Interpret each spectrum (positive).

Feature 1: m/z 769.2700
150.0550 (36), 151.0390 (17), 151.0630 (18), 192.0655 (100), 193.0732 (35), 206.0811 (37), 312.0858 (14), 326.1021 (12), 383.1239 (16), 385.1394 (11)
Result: Unknown. tR 2.7 min.

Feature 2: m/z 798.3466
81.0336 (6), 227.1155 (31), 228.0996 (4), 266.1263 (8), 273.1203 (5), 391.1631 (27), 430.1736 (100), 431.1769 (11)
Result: Unassigned. tR 2.8 min.

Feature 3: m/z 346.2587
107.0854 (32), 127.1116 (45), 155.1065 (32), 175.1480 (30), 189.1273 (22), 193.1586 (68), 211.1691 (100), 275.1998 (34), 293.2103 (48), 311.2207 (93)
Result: Likely formula C18H32O5 ([M+NH4]+, ion C18H36NO5+). tR 2.8 min.
Peaks: 107.0854: C8H11+; 127.1116: C8H15O+; 155.1065: C9H15O2+; 175.1480: C13H19+; 189.1273: C13H17O+; 211.1691: C13H23O2+; 275.1998: C18H27O2+; 293.2103: C18H29O3+; 311.2207: C18H31O4+

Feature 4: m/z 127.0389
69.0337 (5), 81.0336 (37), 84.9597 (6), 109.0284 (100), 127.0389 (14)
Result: The ion is C6H7O3+. tR 2.8 min.
Peaks: 69.0337: C4H5O+; 81.0336: C5H5O+; 109.0284: C6H5O2+; 127.0389: C6H7O3+ (precursor)

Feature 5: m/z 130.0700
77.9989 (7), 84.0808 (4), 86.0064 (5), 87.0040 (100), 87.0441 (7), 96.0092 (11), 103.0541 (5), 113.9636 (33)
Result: No confident match or formula. tR 2.9 min.

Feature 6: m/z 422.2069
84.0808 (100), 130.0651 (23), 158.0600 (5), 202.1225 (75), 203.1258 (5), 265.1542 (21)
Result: The ion is C24H28N3O4+. Class: Carboxylic acids and derivatives. tR 2.9 min.
Peaks: 84.0808: C5H10N+; 130.0651: C9H8N+; 158.0600: C10H8NO+; 202.1225: C13H16NO+; 265.1542: C14H21N2O3+

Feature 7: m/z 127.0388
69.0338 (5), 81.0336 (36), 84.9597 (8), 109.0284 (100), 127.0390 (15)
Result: The ion is C6H7O3+. tR 3.0 min.
Peaks: 69.0338: C4H5O+; 81.0336: C5H5O+; 109.0284: C6H5O2+; 127.0390: C6H7O3+ (precursor)

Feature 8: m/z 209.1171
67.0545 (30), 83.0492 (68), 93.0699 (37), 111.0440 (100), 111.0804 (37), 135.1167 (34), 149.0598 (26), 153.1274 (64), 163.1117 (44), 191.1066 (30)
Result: The ion is C12H17O3+. tR 3.1 min.
Peaks: 67.0545: C5H7+; 83.0492: C5H7O+; 93.0699: C7H9+; 111.0440: C6H7O2+; 111.0804: C7H11O+; 135.1167: C10H15+; 149.0598: C9H9O2+; 153.1274: C10H17O+; 163.1117: C11H15O+; 191.1066: C12H15O2+

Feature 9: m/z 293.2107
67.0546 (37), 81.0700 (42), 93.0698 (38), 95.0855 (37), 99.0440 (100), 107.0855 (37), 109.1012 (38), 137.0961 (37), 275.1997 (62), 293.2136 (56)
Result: Not annotated. tR 3.1 min.

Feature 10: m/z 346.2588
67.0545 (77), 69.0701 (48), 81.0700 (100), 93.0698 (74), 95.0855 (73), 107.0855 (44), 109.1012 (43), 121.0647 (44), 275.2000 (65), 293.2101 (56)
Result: The ion is C18H36NO5+. tR 3.1 min.
Peaks: 67.0545: C5H7+; 69.0701: C5H9+; 81.0700: C6H9+; 93.0698: C7H9+; 95.0855: C7H11+; 107.0855: C8H11+; 109.1012: C8H13+; 121.0647: C8H9O+; 275.2000: C18H27O2+; 293.2101: C18H29O3+

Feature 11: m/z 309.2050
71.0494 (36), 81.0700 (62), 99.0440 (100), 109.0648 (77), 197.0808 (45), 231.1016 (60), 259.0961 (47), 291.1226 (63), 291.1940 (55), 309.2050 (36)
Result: The ion is C18H29O4+. tR 3.2 min.
Peaks: 71.0494: C4H7O+; 81.0700: C6H9+; 99.0440: C5H7O2+; 109.0648: C7H9O+; 197.0808: C10H13O4+; 291.1940: C18H27O3+; 309.2050: C18H29O4+ (precursor)

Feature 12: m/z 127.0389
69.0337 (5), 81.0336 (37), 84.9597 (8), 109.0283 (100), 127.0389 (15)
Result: The ion is C6H7O3+. tR 3.2 min.
Peaks: 69.0337: C4H5O+; 81.0336: C5H5O+; 109.0283: C6H5O2+; 127.0389: C6H7O3+ (precursor)

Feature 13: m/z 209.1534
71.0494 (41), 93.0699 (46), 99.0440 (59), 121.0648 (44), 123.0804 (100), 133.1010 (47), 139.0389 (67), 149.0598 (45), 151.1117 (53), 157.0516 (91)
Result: The ion is C13H21O2+. tR 3.2 min.
Peaks: 71.0494: C4H7O+; 93.0699: C7H9+; 99.0440: C5H7O2+; 121.0648: C8H9O+; 123.0804: C8H11O+; 133.1010: C10H13+; 151.1117: C10H15O+

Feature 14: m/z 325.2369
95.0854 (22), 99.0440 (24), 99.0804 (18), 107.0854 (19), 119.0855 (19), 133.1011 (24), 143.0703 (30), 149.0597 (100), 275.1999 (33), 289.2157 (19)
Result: Likely formula C19H32O4 ([M+H]+, ion C19H33O4+). tR 3.2 min.
Peaks: 95.0854: C7H11+; 99.0440: C5H7O2+; 99.0804: C6H11O+; 107.0854: C8H11+; 119.0855: C9H11+; 133.1011: C10H13+; 143.0703: C7H11O3+; 149.0597: C9H9O2+; 275.1999: C18H27O2+; 289.2157: C19H29O2+

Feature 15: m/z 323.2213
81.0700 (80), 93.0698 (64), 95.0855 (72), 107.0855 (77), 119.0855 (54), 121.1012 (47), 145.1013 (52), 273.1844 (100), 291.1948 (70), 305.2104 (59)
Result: The ion is C19H31O4+. tR 3.3 min.
Peaks: 81.0700: C6H9+; 93.0698: C7H9+; 95.0855: C7H11+; 107.0855: C8H11+; 119.0855: C9H11+; 121.1012: C9H13+; 145.1013: C11H13+; 273.1844: C18H25O2+; 291.1948: C18H27O3+; 305.2104: C19H29O3+

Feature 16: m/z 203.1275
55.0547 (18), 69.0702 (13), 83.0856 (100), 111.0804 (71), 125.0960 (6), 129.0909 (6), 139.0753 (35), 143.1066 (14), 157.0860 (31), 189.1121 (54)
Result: The ion is C10H19O4+. tR 3.3 min.
Peaks: 55.0547: C4H7+; 69.0702: C5H9+; 83.0856: C6H11+; 111.0804: C7H11O+; 125.0960: C8H13O+; 129.0909: C7H13O2+; 139.0753: C8H11O2+; 143.1066: C8H15O2+; 157.0860: C8H13O3+; 189.1121: C9H17O4+

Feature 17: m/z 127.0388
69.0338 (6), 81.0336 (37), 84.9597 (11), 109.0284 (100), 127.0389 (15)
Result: The ion is C6H7O3+. tR 3.4 min.
Peaks: 69.0338: C4H5O+; 81.0336: C5H5O+; 109.0284: C6H5O2+; 127.0389: C6H7O3+ (precursor)

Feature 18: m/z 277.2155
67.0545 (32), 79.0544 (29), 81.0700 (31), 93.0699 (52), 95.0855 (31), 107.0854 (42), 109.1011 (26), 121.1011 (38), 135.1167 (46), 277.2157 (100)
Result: The ion is C18H29O2+. tR 3.4 min.
Peaks: 67.0545: C5H7+; 79.0544: C6H7+; 81.0700: C6H9+; 93.0699: C7H9+; 95.0855: C7H11+; 107.0854: C8H11+; 109.1011: C8H13+; 121.1011: C9H13+; 135.1167: C10H15+; 277.2157: C18H29O2+ (precursor)

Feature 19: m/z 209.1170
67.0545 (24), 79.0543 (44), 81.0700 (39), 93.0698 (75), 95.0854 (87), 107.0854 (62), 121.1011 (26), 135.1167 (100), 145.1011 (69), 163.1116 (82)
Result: The ion is C12H17O3+. tR 3.4 min.
Peaks: 67.0545: C5H7+; 79.0543: C6H7+; 81.0700: C6H9+; 93.0698: C7H9+; 95.0854: C7H11+; 107.0854: C8H11+; 121.1011: C9H13+; 135.1167: C10H15+; 145.1011: C11H13+; 163.1116: C11H15O+

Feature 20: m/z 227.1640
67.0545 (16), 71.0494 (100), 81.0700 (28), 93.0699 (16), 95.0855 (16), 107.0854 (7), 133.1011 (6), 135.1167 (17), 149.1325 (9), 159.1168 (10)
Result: The ion is C13H23O3+. Class: Fatty Acyls. tR 3.5 min.
Peaks: 67.0545: C5H7+; 71.0494: C4H7O+; 81.0700: C6H9+; 93.0699: C7H9+; 95.0855: C7H11+; 107.0854: C8H11+; 133.1011: C10H13+; 135.1167: C10H15+; 149.1325: C11H17+; 159.1168: C12H15+

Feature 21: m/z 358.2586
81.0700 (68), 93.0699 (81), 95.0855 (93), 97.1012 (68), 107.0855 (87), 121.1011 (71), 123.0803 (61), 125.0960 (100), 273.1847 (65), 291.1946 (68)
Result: Likely formula C19H32O5 ([M+NH4]+, ion C19H36NO5+). Class: Fatty Acyls. tR 3.5 min.
Peaks: 81.0700: C6H9+; 93.0699: C7H9+; 95.0855: C7H11+; 97.1012: C7H13+; 107.0855: C8H11+; 121.1011: C9H13+; 123.0803: C8H11O+; 125.0960: C8H13O+; 273.1847: C18H25O2+; 291.1946: C18H27O3+

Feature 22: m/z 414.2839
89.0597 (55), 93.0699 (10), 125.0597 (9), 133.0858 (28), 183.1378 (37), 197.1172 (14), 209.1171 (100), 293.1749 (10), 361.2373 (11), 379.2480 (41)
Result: Likely formula C22H36O6 ([M+NH4]+, ion C22H40NO6+). tR 3.5 min.
Peaks: 93.0699: C7H9+; 125.0597: C7H9O2+; 183.1378: C11H19O2+; 197.1172: C11H17O3+; 209.1171: C12H17O3+; 361.2373: C22H33O4+; 379.2480: C22H35O5+

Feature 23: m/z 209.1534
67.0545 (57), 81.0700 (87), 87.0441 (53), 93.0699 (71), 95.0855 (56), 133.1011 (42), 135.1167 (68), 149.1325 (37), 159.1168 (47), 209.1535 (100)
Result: The ion is C13H21O2+. tR 3.6 min.
Peaks: 67.0545: C5H7+; 81.0700: C6H9+; 87.0441: C4H7O2+; 93.0699: C7H9+; 95.0855: C7H11+; 133.1011: C10H13+; 135.1167: C10H15+; 149.1325: C11H17+; 159.1168: C12H15+; 209.1535: C13H21O2+ (precursor)

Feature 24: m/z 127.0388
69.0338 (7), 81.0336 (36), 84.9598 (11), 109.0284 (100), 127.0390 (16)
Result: The ion is C6H7O3+. tR 3.6 min.
Peaks: 69.0338: C4H5O+; 81.0336: C5H5O+; 109.0284: C6H5O2+; 127.0390: C6H7O3+ (precursor)

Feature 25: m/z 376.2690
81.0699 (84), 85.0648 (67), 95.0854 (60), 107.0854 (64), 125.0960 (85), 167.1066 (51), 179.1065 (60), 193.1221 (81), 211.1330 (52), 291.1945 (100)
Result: Likely formula C19H34O6 ([M+NH4]+, ion C19H38NO6+). tR 3.6 min.
Peaks: 81.0699: C6H9+; 85.0648: C5H9O+; 95.0854: C7H11+; 107.0854: C8H11+; 125.0960: C8H13O+; 167.1066: C10H15O2+; 179.1065: C11H15O2+; 193.1221: C12H17O2+; 291.1945: C18H27O3+

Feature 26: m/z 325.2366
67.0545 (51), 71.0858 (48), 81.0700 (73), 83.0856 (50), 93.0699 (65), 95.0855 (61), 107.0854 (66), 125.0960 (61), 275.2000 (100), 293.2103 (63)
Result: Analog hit: FA 18:2;O3 | [M+H-H2O]+ | delta +14.0157 | +CH2. (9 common, 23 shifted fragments) That gives C19H33O4+. The scaffold is a hypothesis. tR 3.7 min.
Peaks: 67.0545: C5H7+; 81.0700: C6H9+; 83.0856: C6H11+; 93.0699: C7H9+; 95.0855: C7H11+; 107.0854: C8H11+; 125.0960: C8H13O+; 275.2000: C18H27O2+; 293.2103: C18H29O3+

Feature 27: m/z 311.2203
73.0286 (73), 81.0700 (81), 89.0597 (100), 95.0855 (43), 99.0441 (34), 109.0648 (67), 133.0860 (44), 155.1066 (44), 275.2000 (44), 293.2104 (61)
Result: The ion is C18H31O4+. tR 3.7 min.
Peaks: 73.0286: C3H5O2+; 81.0700: C6H9+; 95.0855: C7H11+; 99.0441: C5H7O2+; 109.0648: C7H9O+; 155.1066: C9H15O2+; 275.2000: C18H27O2+; 293.2104: C18H29O3+

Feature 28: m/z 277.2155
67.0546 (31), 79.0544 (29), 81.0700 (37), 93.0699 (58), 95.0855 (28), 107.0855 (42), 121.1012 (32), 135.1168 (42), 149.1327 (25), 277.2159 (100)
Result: The ion is C18H29O2+. tR 3.8 min.
Peaks: 67.0546: C5H7+; 79.0544: C6H7+; 81.0700: C6H9+; 93.0699: C7H9+; 95.0855: C7H11+; 107.0855: C8H11+; 121.1012: C9H13+; 135.1168: C10H15+; 149.1327: C11H17+; 277.2159: C18H29O2+ (precursor)

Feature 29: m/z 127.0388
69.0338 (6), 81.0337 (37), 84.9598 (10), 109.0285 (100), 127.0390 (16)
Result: The ion is C6H7O3+. tR 3.8 min.
Peaks: 69.0338: C4H5O+; 81.0337: C5H5O+; 109.0285: C6H5O2+; 127.0390: C6H7O3+ (precursor)

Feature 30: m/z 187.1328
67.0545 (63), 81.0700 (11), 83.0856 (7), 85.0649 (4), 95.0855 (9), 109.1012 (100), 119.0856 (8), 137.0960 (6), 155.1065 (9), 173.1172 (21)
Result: Likely formula C10H18O3 ([M+H]+, ion C10H19O3+). tR 3.8 min.
Peaks: 67.0545: C5H7+; 81.0700: C6H9+; 83.0856: C6H11+; 85.0649: C5H9O+; 95.0855: C7H11+; 109.1012: C8H13+; 119.0856: C9H11+; 137.0960: C9H13O+; 155.1065: C9H15O2+; 173.1172: C9H17O3+
Ranked candidates for C10H18O3 [M+H]+: Methyl 9-oxononanoate, COC(=O)CCCCCCCC=O 0.33; not listed 0.67

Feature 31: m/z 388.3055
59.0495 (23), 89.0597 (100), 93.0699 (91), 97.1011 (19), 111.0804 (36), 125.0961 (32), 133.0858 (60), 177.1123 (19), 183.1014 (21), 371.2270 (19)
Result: Likely formula C21H38O5 ([M+NH4]+, ion C21H42NO5+). tR 3.9 min.
Peaks: 59.0495: C3H7O+; 93.0699: C7H9+; 97.1011: C7H13+; 111.0804: C7H11O+; 125.0961: C8H13O+; 183.1014: C10H15O3+

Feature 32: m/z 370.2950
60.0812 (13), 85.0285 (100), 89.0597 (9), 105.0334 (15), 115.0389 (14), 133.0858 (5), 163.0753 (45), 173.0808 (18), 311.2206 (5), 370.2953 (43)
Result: Level 3: CAR 14:1 | C21H39NO4 | [M+H]+. Double-bond position and branching are not determined. tR 3.9 min.
Peaks: 60.0812: C3H10N+; 85.0285: C4H5O2+; 105.0334: C7H5O+; 115.0389: C5H7O3+; 163.0753: C10H11O2+; 173.0808: C8H13O4+; 311.2206: C18H31O4+; 370.2953: C21H40NO4+ (precursor)

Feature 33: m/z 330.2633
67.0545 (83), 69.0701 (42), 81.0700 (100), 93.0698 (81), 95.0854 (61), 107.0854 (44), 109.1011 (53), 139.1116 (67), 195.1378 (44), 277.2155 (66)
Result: Likely formula C18H32O4 ([M+NH4]+, ion C18H36NO4+). tR 3.9 min.
Peaks: 67.0545: C5H7+; 69.0701: C5H9+; 81.0700: C6H9+; 93.0698: C7H9+; 95.0854: C7H11+; 107.0854: C8H11+; 109.1011: C8H13+; 139.1116: C9H15O+; 277.2155: C18H29O2+

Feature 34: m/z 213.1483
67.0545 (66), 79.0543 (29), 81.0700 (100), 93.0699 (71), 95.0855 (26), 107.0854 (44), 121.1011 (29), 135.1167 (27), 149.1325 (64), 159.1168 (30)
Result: The ion is C12H21O3+. tR 3.9 min.
Peaks: 67.0545: C5H7+; 79.0543: C6H7+; 81.0700: C6H9+; 93.0699: C7H9+; 95.0855: C7H11+; 107.0854: C8H11+; 121.1011: C9H13+; 135.1167: C10H15+; 149.1325: C11H17+; 159.1168: C12H15+
Ranked candidates for C12H22O4 [M+H-H2O]+: Dodecanedioic acid, O=C(O)CCCCCCCCCCC(=O)O 0.13; not listed 0.87

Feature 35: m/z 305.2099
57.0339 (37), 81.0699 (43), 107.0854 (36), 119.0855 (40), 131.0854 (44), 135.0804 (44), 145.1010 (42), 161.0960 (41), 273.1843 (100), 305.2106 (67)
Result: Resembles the [M+H-H2O]+ spectrum of FA 18:3;O2 (m/z 293.2111); the precursor differs by +C. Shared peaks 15, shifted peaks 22. That gives C19H29O3+. The formula is firmer than the structure. tR 3.9 min.
Peaks: 57.0339: C3H5O+; 81.0699: C6H9+; 107.0854: C8H11+; 119.0855: C9H11+; 131.0854: C10H11+; 135.0804: C9H11O+; 145.1010: C11H13+; 161.0960: C11H13O+; 305.2106: C19H29O3+ (precursor)

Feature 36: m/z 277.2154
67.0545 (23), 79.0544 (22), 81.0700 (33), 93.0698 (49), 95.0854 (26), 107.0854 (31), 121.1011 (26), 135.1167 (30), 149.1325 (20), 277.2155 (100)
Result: The ion is C18H29O2+. May be an in-source fragment. May be an in-source fragment of scan 33. tR 4.0 min.
Peaks: 67.0545: C5H7+; 79.0544: C6H7+; 81.0700: C6H9+; 93.0698: C7H9+; 95.0854: C7H11+; 107.0854: C8H11+; 121.1011: C9H13+; 135.1167: C10H15+; 149.1325: C11H17+; 277.2155: C18H29O2+ (precursor)

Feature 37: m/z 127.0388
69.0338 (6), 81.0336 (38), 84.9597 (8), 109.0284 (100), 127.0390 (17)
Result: The ion is C6H7O3+. tR 4.0 min.
Peaks: 69.0338: C4H5O+; 81.0336: C5H5O+; 109.0284: C6H5O2+; 127.0390: C6H7O3+ (precursor)

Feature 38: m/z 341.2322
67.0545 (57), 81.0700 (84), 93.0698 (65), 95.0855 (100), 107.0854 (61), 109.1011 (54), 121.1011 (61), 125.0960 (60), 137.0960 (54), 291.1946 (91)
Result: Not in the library, but it fragments like FA 18:2;O offset by +43.9898 = +CO2. 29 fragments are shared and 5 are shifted. Formula C19H32O5, [M+H]+. Treat the relationship as a lead only. tR 4.0 min.
Peaks: 67.0545: C5H7+; 81.0700: C6H9+; 93.0698: C7H9+; 95.0855: C7H11+; 107.0854: C8H11+; 109.1011: C8H13+; 121.1011: C9H13+; 125.0960: C8H13O+

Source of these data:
Source given for the study: environmental samples
Acquired on: Q Exactive
Preparation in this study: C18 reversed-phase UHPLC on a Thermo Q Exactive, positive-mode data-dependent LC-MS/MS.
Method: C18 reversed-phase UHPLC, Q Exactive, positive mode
Project: EMP 500 Metabolomics
Tags: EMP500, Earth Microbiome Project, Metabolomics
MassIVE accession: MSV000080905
